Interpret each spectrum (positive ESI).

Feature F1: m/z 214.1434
57.070 384 C4H9+ (loss of C7H11NO3)
67.054 130 C5H7+ (loss of C6H13NO3)
69.070 141 C5H9+ (loss of C6H11NO3)
71.086 196 C5H11+ (loss of C6H9NO3)
81.070 249 C6H9+ (loss of C5H11NO3)
83.086 129 C6H11+ (loss of C5H9NO3)
88.076 147
95.049 174 C6H7O+ (loss of C5H13NO2)
95.086 322 C7H11+ (loss of C4H9NO3)
109.101 292 C8H13+ (loss of C3H7NO3)
116.107 143
119.086 639 C9H11+ (loss of C2H9NO3)
123.080 166 C8H11O+ (loss of C3H9NO2)
125.096 121 C8H13O+ (loss of C3H7NO2)
137.096 999 C9H13O+ (loss of C2H7NO2)
140.079 118
141.001 537
143.107 541 C8H15O2+ (loss of C3H5NO)
147.081 150 C10H11O+ (loss of CH9NO2)
154.032 123
154.042 569
154.123 709 C9H16NO+ (loss of C2H4O2)
158.027 208
165.091 764 C10H13O2+ (loss of CH7NO)
168.102 143 C9H14NO2+ (loss of C2H6O)
172.053 121
172.076 133
172.121 204
182.118 643 C10H16NO2+ (loss of CH4O)
186.091 393
186.100 226
186.136 226
196.077 128
196.097 136
196.133 483 C11H18NO2+ (loss of H2O)
214.144 726 precursor
Best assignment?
Composition C11H20NO3+; not identified further. Estimated probability 1.00. Eluted at 13.7 min.

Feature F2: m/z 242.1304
57.070 42 C4H9+ (loss of C9H12ClNO)
168.058 999 C9H11ClN+ (loss of C4H10O)
174.055 29
186.068 208 C9H13ClNO+ (loss of C4H8)
214.217 15
242.130 68 precursor
Annotation?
Best structure, with high confidence: threo-Dihydrobupropion, CC(NC(C)(C)C)C(O)c1cccc(Cl)c1 (C13H20ClNO, [M+H]+). Class: Benzene and substituted derivatives. Estimated probability 0.97. Eluted at 13.8 min.
Candidates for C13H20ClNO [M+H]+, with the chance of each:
  threo-Dihydrobupropion, CC(NC(C)(C)C)C(O)c1cccc(Cl)c1: 0.97
  not listed: 0.03

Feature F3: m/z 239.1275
72.044 143
80.050 146
85.029 371 C4H5O2+ (loss of C9H14O2)
95.086 266 C7H11+ (loss of C6H8O4)
97.065 778 C6H9O+ (loss of C7H10O3)
99.044 136 C5H7O2+ (loss of C8H12O2)
107.086 169 C8H11+ (loss of C5H8O4)
109.065 181 C7H9O+ (loss of C6H10O3)
109.101 256 C8H13+ (loss of C5H6O4)
111.081 193 C7H11O+ (loss of C6H8O3)
113.060 141 C6H9O2+ (loss of C7H10O2)
119.086 174 C9H11+ (loss of C4H8O4)
123.044 207 C7H7O2+ (loss of C6H12O2)
123.081 316 C8H11O+ (loss of C5H8O3)
133.101 222 C10H13+ (loss of C3H6O4)
135.081 141 C9H11O+ (loss of C4H8O3)
137.096 263 C9H13O+ (loss of C4H6O3)
147.117 177 C11H15+ (loss of C2H4O4)
151.076 140 C9H11O2+ (loss of C4H8O2)
151.112 226 C10H15O+ (loss of C3H4O3)
153.091 297 C9H13O2+ (loss of C4H6O2)
161.096 372 C11H13O+ (loss of C2H6O3)
163.075 297 C10H11O2+ (loss of C3H8O2)
165.091 210 C10H13O2+ (loss of C3H6O2)
175.112 311 C12H15O+ (loss of CH2O2 + H2O)
179.107 561 C11H15O2+ (loss of C2H4O2)
181.086 712 C10H13O3+ (loss of C3H6O)
193.086 178 C11H13O3+ (loss of C2H6O)
193.123 451 C12H17O2+ (loss of CH2O2)
203.107 319 C13H15O2+ (loss of 2 H2O)
207.065 250
211.112 253
221.117 431 C13H17O3+ (loss of H2O)
221.130 152
222.113 151
239.127 999 precursor
What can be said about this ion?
Composition C13H19O4+; not identified further. Estimated probability 0.99. Eluted at 13.8 min.

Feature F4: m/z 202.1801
57.070 182 C4H9+ (loss of C7H15NO2)
71.086 225 C5H11+ (loss of C6H13NO2)
72.044 44 C3H6NO+ (loss of C8H18O)
90.055 280 C3H8NO2+ (loss of C8H16)
142.159 432 C9H20N+ (loss of C2H4O2)
156.039 103
202.180 999 precursor
What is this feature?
Likely formula C11H23NO2 ([M+H]+, ion C11H24NO2+). Class: Carboxylic acids and derivatives. Estimated probability 0.99. Eluted at 13.9 min.

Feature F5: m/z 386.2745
59.049 102 C3H7O+
67.054 14
74.096 20
75.925 17
87.044 46 C4H7O2+
89.060 999 C4H9O2+
103.076 38
107.070 29
117.091 27
126.092 20
131.071 21
133.086 242 C6H13O3+
136.125 14
137.060 16
138.128 30
138.969 14
146.840 14
147.102 20
153.091 16
177.112 185 C8H17O4+
211.028 25
225.092 16
245.117 16
248.834 14
259.133 19
298.147 16
305.139 43
309.134 17
323.149 28
333.134 31
340.158 17
351.145 77
368.112 15
368.148 46
What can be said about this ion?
Likely formula C17H36O8 ([M+NH4]+, ion C17H40NO8+). Class: Organooxygen compounds. Estimated probability 0.94. Eluted at 13.9 min.
Candidates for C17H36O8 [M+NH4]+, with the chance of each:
  CC(O)COC(C)COC(C)COCCOCCOCCOCCO (in silico): 0.07
  CC(CO)OCC(C)OCC(C)OCCOCCOCCOCCO (in silico): 0.06
  not listed: 0.87

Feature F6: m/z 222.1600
59.049 67 C3H7O+ (loss of C9H13N3)
61.029 42
83.086 11
85.065 62 C5H9O+ (loss of C7H11N3)
95.060 14
120.056 418 C6H6N3+ (loss of C6H14O)
162.100 12
176.107 15
176.115 23
177.139 133 C11H17N2+ (loss of CH3NO)
187.123 21
204.066 11
204.102 22
204.111 12
205.134 999 C12H17N2O+ (loss of NH3)
207.906 11
222.160 266 precursor
What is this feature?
Likely formula C12H19N3O ([M+H]+, ion C12H20N3O+). Estimated probability 0.79. Eluted at 13.9 min.

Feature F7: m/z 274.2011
57.070 79 C4H9+
71.086 116 C5H11+
84.044 22
97.101 16
102.055 258 C4H8NO2+ (loss of C10H20O2)
114.055 138 C5H8NO2+ (loss of C9H20O2)
116.071 309 C5H10NO2+ (loss of C9H18O2)
125.096 22
142.123 18
162.076 175 C6H12NO4+ (loss of C8H16)
207.149 16
207.161 17
214.180 999 C12H24NO2+ (loss of C2H4O2)
228.076 17
228.101 13
228.147 20
246.112 17
256.097 33
256.132 16
256.154 14
260.092 16
274.201 847 precursor
Which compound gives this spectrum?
Likely formula C14H27NO4 ([M+H]+, ion C14H28NO4+). Estimated probability 0.96. Eluted at 14.1 min.
Candidates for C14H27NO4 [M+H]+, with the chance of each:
  3-[2-carboxyethyl(octyl)amino]propanoic acid, CCCCCCCCN(CCC(=O)O)CCC(=O)O: 0.36
  3-[2-carboxyethyl(2-ethylhexyl)amino]propanoic acid, CCCCC(CC)CN(CCC(=O)O)CCC(=O)O: 0.18
  not listed: 0.46

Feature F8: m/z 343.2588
60.045 223 C2H6NO+
86.096 280 C5H12N+
95.086 229 C7H11+
125.096 258 C8H13O+
128.107 340 C7H14NO+
135.081 280 C9H11O+
135.117 218 C10H15+
140.107 559 C8H14NO+
154.123 263 C9H16NO+ (loss of C9H19NO3)
157.134 324 C8H17N2O+ (loss of C10H18O3)
158.118 999 C8H16NO2+ (loss of C10H19NO2)
163.112 266 C11H15O+ (loss of C7H20N2O3)
165.091 495 C10H13O2+ (loss of C8H22N2O2)
170.118 657 C9H16NO2+ (loss of C9H19NO2)
172.134 558 C9H18NO2+ (loss of C9H17NO2)
181.123 595 C11H17O2+ (loss of C7H18N2O2)
182.118 320 C10H16NO2+ (loss of C8H19NO2)
192.139 281
193.122 235
198.149 232 C11H20NO2+ (loss of C7H15NO2)
199.144 687 C10H19N2O2+ (loss of C8H16O2)
208.133 369
225.160 539 C12H21N2O2+ (loss of C6H14O2)
243.170 372 C12H23N2O3+ (loss of C6H12O)
254.174 268 C14H24NO3+ (loss of C4H11NO)
255.139 225
273.185 247
279.137 228
290.212 632 C18H28NO2+ (loss of 2 H2O + NH3)
291.195 599
297.149 459
307.238 863 C18H31N2O2+ (loss of 2 H2O)
308.222 396 C18H30NO3+ (loss of H2O + NH3)
325.144 410
325.248 502 C18H33N2O3+ (loss of H2O)
343.261 316 precursor
Best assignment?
Ion formula probably C18H35N2O4+. Estimated probability 0.81. Eluted at 14.1 min.

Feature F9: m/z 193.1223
59.049 37 C3H7O+ (loss of C9H10O)
81.034 55 C5H5O+ (loss of C7H12O)
81.070 40 C6H9+ (loss of C6H8O2)
85.065 40 C5H9O+ (loss of C7H8O)
91.054 38 C7H7+ (loss of C5H10O2)
93.070 80 C7H9+ (loss of C5H8O2)
95.049 65 C6H7O+ (loss of C6H10O)
95.086 52 C7H11+ (loss of C5H6O2)
97.065 28 C6H9O+ (loss of C6H8O)
105.070 86 C8H9+ (loss of C4H8O2)
107.086 101 C8H11+ (loss of C4H6O2)
109.065 96 C7H9O+ (loss of C5H8O)
109.101 61 C8H13+ (loss of C4H4O2)
119.086 165 C9H11+ (loss of C3H6O2)
121.101 56 C9H13+ (loss of C3H4O2)
123.080 82 C8H11O+ (loss of C4H6O)
123.117 44 C9H15+ (loss of C3H2O2)
133.065 56 C9H9O+ (loss of C3H8O)
133.101 296 C10H13+ (loss of C2H4O2)
135.081 225 C9H11O+ (loss of C3H6O)
137.060 29 C8H9O2+ (loss of C4H8)
137.096 62 C9H13O+ (loss of C3H4O)
147.081 113 C10H11O+ (loss of C2H6O)
147.117 364 C11H15+ (loss of CH2O2)
149.096 50 C10H13O+ (loss of C2H4O)
151.076 99 C9H11O2+ (loss of C3H6)
151.112 293 C10H15O+ (loss of C2H2O)
155.070 37
157.101 89 C12H13+ (loss of 2 H2O)
161.060 29
164.984 33
165.091 74 C10H13O2+ (loss of C2H4)
165.128 98 C11H17O+ (loss of CO)
175.076 76
175.112 351 C12H15O+ (loss of H2O)
193.123 999 precursor
Identity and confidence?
Composition C12H17O2+; not identified further. Estimated probability 1.00. Eluted at 14.1 min.

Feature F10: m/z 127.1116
53.039 141 C4H5+ (loss of C4H10O)
53.065 33
55.018 51 C3H3O+ (loss of C5H12)
55.054 111 C4H7+ (loss of C4H8O)
57.034 114 C3H5O+ (loss of C5H10)
57.070 219 C4H9+ (loss of C4H6O)
61.950 39
64.034 36
67.018 38
67.054 470 C5H7+ (loss of C3H8O)
69.070 466 C5H9+ (loss of C3H6O)
71.049 333 C4H7O+ (loss of C4H8)
79.054 138 C6H7+ (loss of C2H8O)
81.034 218
81.070 999 C6H9+ (loss of C2H6O)
83.049 88 C5H7O+ (loss of C3H8)
85.028 101
85.065 410 C5H9O+ (loss of C3H6)
85.988 43
86.097 37
95.049 309
97.065 58 C6H9O+ (loss of C2H6)
98.984 35
99.003 38
99.044 88
99.081 97 C6H11O+ (loss of C2H4)
109.028 236
109.065 686
109.101 485 C8H13+ (loss of H2O)
110.024 36
113.019 94
113.035 71
127.112 474 precursor
What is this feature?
Likely formula C8H14O ([M+H]+, ion C8H15O+). Estimated probability 0.95. Eluted at 14.1 min.

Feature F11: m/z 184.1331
55.054 40
57.034 19
57.070 37
58.065 16
67.054 75 C5H7+ (loss of C5H11NO2)
69.034 17
69.070 206 C5H9+ (loss of C5H9NO2)
71.086 19
79.054 82 C6H7+ (loss of C4H11NO2)
81.070 237 C6H9+ (loss of C4H9NO2)
82.065 18 C5H8N+ (loss of C5H10O2)
83.049 71 C5H7O+ (loss of C5H11NO)
86.060 115
93.070 205 C7H9+ (loss of C3H9NO2)
95.086 100 C7H11+ (loss of C3H7NO2)
97.065 139 C6H9O+ (loss of C4H9NO)
97.101 273 C7H13+ (loss of C3H5NO2)
100.076 137
107.086 135 C8H11+ (loss of C2H7NO2)
111.117 120 C8H15+ (loss of C2H3NO2)
114.091 38
114.128 39
119.086 20 C9H11+ (loss of CH7NO2)
121.101 882 C9H13+ (loss of CH5NO2)
123.081 20
124.084 22
131.086 105 C10H11+ (loss of 2 H2O + NH3)
138.099 18
138.128 497 C9H16N+ (loss of CH2O2)
139.112 613 C9H15O+ (loss of CH3NO)
149.096 226 C10H13O+ (loss of H2O + NH3)
156.138 293 C9H18NO+ (loss of CO)
166.087 18
166.123 111 C10H16NO+ (loss of H2O)
167.107 66 C10H15O2+ (loss of NH3)
184.133 999 precursor
Which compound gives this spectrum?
Level 3: related to the [M+H-H2O]+ ion of Sebacic acid, O=C(O)CCCCCCCCC(=O)O, with +HN -O (-0.9840 Da). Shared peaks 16, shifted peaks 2. That gives C10H18NO2+. The scaffold is a hypothesis. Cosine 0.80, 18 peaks. Eluted at 14.2 min.

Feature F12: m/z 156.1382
55.018 9
55.054 63 C4H7+ (loss of C5H11NO)
57.034 8
57.070 54 C4H9+ (loss of C5H9NO)
58.065 34 C3H8N+ (loss of C6H10O)
67.054 48 C5H7+ (loss of C4H11NO)
69.034 13
69.070 238 C5H9+ (loss of C4H9NO)
70.065 10
71.049 10
71.086 28 C5H11+ (loss of C4H7NO)
72.044 19
72.081 17
79.054 22
81.070 155 C6H9+ (loss of C3H9NO)
83.049 60 C5H7O+ (loss of C4H11N)
83.086 8
84.081 11
86.060 91 C4H8NO+ (loss of C5H10)
93.070 82 C7H9+ (loss of C2H9NO)
95.086 82 C7H11+ (loss of C2H7NO)
97.065 134 C6H9O+ (loss of C3H9N)
97.101 402 C7H13+ (loss of C2H5NO)
98.097 13
100.076 153 C5H10NO+ (loss of C4H8)
109.967 7
110.105 8
111.117 158 C8H15+ (loss of CH3NO)
114.091 46 C6H12NO+ (loss of C3H6)
114.128 67 C7H16N+ (loss of C2H2O)
118.065 35
119.073 46
121.101 225 C9H13+ (loss of H2O + NH3)
138.128 19
139.112 573 C9H15O+ (loss of NH3)
156.138 999 precursor
Annotation?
Composition C9H18NO+; not identified further. Estimated probability 0.99. Eluted at 14.2 min.

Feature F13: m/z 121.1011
53.039 24
55.054 48 C4H7+ (loss of C5H6)
57.935 9
58.943 12
65.039 20
67.054 114 C5H7+ (loss of C4H6)
75.945 11
77.039 12
79.054 448 C6H7+ (loss of C3H6)
91.054 162 C7H7+ (loss of C2H6)
91.940 11
92.948 9
93.070 838 C7H9+ (loss of C2H4)
95.049 96
103.054 75
104.948 92
105.045 37
105.070 327 C8H9+ (loss of CH4)
106.078 25
106.964 60
118.964 14
119.086 60
121.101 999 precursor
What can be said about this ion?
Composition C9H13+; not identified further. Estimated probability 1.00. Eluted at 14.2 min.

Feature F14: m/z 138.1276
55.054 23 C4H7+ (loss of C5H9N)
56.050 19 C3H6N+ (loss of C6H10)
58.065 25 C3H8N+ (loss of C6H8)
67.054 30 C5H7+ (loss of C4H9N)
69.070 6
70.065 17 C4H8N+ (loss of C5H8)
72.081 19 C4H10N+ (loss of C5H6)
79.054 54 C6H7+ (loss of C3H9N)
81.070 59 C6H9+ (loss of C3H7N)
82.065 58 C5H8N+ (loss of C4H8)
83.073 10
83.086 6
84.081 12 C5H10N+ (loss of C4H6)
91.054 6
93.070 175 C7H9+ (loss of C2H7N)
95.086 37 C7H11+ (loss of C2H5N)
96.045 11
96.081 79 C6H10N+ (loss of C3H6)
97.101 13 C7H13+ (loss of C2H3N)
109.089 12
110.060 7
110.097 18 C7H12N+ (loss of C2H4)
110.105 5
121.101 75 C9H13+ (loss of NH3)
123.068 6
124.039 18
138.128 999 precursor
Annotation?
Composition C9H16N+; not identified further. Estimated probability 0.98. May be an in-source fragment of F11. Eluted at 14.2 min.

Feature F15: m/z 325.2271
84.081 56 C5H10N+
86.096 999 C5H12N+
91.054 437 C7H7+
154.123 15
233.165 352 C14H21N2O+ (loss of C7H8)
325.228 128 precursor
What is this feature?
Composition C21H29N2O+; not identified further. Estimated probability 1.00. Eluted at 14.3 min.

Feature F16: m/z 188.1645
57.070 144 C4H9+ (loss of C6H13NO2)
67.054 95 C5H7+ (loss of C5H15NO2)
69.070 765 C5H9+ (loss of C5H13NO2)
71.049 139 C4H7O+ (loss of C6H15NO)
79.054 86 C6H7+ (loss of C4H15NO2)
81.070 263 C6H9+ (loss of C4H13NO2)
82.083 93
83.049 93 C5H7O+ (loss of C5H15NO)
83.086 293 C6H11+ (loss of C4H11NO2)
93.070 183 C7H9+ (loss of C3H13NO2)
95.086 169 C7H11+ (loss of C3H11NO2)
97.065 322 C6H9O+ (loss of C4H13NO)
100.076 150 C5H10NO+ (loss of C5H12O)
107.086 348 C8H11+ (loss of C2H11NO2)
109.101 88 C8H13+ (loss of C2H9NO2)
111.081 124 C7H11O+ (loss of C3H11NO)
111.117 208 C8H15+ (loss of C2H7NO2)
114.092 113 C6H12NO+ (loss of C4H10O)
132.089 196
135.117 999 C10H15+ (loss of 2 H2O + NH3)
146.023 222
146.060 200
146.105 185
153.128 893 C10H17O+ (loss of H2O + NH3)
159.046 93
160.076 292
160.084 207
160.113 124
160.121 320
170.060 199
170.118 255
170.154 294
173.024 160
173.084 144
174.006 110
188.165 175 precursor
Identity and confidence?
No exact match. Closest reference: 10-Hydroxydecanoic acid, O=C(O)CCCCCCCCCO ([M+H]+ 189.1485), shifted by -0.9840 (+HN -O). (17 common, 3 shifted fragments) Ion C10H22NO2+, neutral C10H21NO2. The link is tentative. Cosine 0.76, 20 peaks. Eluted at 14.4 min.

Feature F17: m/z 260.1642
56.050 42 C3H6N+
58.065 92 C3H8N+
60.081 12
72.081 126 C4H10N+ (loss of C12H12O2)
74.060 122 C3H8NO+ (loss of C13H14O)
86.097 69 C5H12N+ (loss of C11H10O2)
98.097 151 C6H12N+ (loss of C10H10O2)
100.112 5
116.107 359 C6H14NO+ (loss of C10H8O)
129.070 8
132.102 6
134.071 13
141.070 12
155.086 21 C12H11+ (loss of C4H11NO2)
157.065 84 C11H9O+ (loss of C5H13NO)
171.117 6
183.081 246 C13H11O+ (loss of C3H11NO)
186.136 5
190.086 6
200.106 8
200.115 11
214.085 7
214.121 6
214.131 13
216.102 7
218.118 52 C13H16NO2+ (loss of C3H6)
228.232 34
232.096 5
233.162 18
242.081 16
242.116 20
242.154 11
246.088 13
260.165 999 precursor
Which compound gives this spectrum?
Likely formula C16H21NO2 ([M+H]+, ion C16H22NO2+). Class: Naphthalenes. Estimated probability 0.99. Eluted at 14.4 min.

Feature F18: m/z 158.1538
55.054 56 C4H7+ (loss of C5H13NO)
56.050 17 C3H6N+ (loss of C6H14O)
57.034 9
57.070 13 C4H9+ (loss of C5H11NO)
58.065 12 C3H8N+ (loss of C6H12O)
59.049 11
60.045 19 C2H6NO+ (loss of C7H14)
67.054 116 C5H7+ (loss of C4H13NO)
69.070 16 C5H9+ (loss of C4H11NO)
70.065 18 C4H8N+ (loss of C5H12O)
71.049 89 C4H7O+ (loss of C5H13N)
81.070 288 C6H9+ (loss of C3H11NO)
83.086 69 C6H11+ (loss of C3H9NO)
85.065 7
95.086 26 C7H11+ (loss of C2H9NO)
97.101 23 C7H13+ (loss of C2H7NO)
98.097 6
100.112 6
102.091 12 C5H12NO+ (loss of C4H8)
112.112 6
123.117 79 C9H15+ (loss of H2O + NH3)
128.144 6
140.144 48 C9H18N+ (loss of H2O)
141.128 14 C9H17O+ (loss of NH3)
143.086 10
158.154 999 precursor
What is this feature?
Likely formula C9H19NO ([M+H]+, ion C9H20NO+). Estimated probability 0.91. Eluted at 14.5 min.

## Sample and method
Instrument: Q Exactive HF
Method: LC-HRMS Q Exactive HF, positive mode
Setting: river, Luxembourg monitoring
Material: river surface water
Extract: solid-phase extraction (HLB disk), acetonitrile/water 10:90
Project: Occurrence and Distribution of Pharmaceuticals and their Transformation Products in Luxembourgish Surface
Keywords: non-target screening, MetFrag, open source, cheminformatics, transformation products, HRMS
